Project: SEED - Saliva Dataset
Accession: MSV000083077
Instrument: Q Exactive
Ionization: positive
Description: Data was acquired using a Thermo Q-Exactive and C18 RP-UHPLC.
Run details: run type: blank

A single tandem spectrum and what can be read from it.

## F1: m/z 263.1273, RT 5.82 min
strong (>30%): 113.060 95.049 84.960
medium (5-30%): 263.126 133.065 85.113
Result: Ion formula C15H19O4+; adduct and structure open. Confidence 0.97.
Peaks:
- 263.126: C15H19O4+ precursor
- 133.065: C9H9O+
- 113.060: C6H9O2+
- 95.049: C6H7O+
Ranked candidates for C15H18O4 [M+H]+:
- ethyl 2-oxo-1-phenoxycyclohexane-1-carboxylate, CCOC(=O)C1(Oc2ccccc2)CCCCC1=O: 14%
- other: 86%
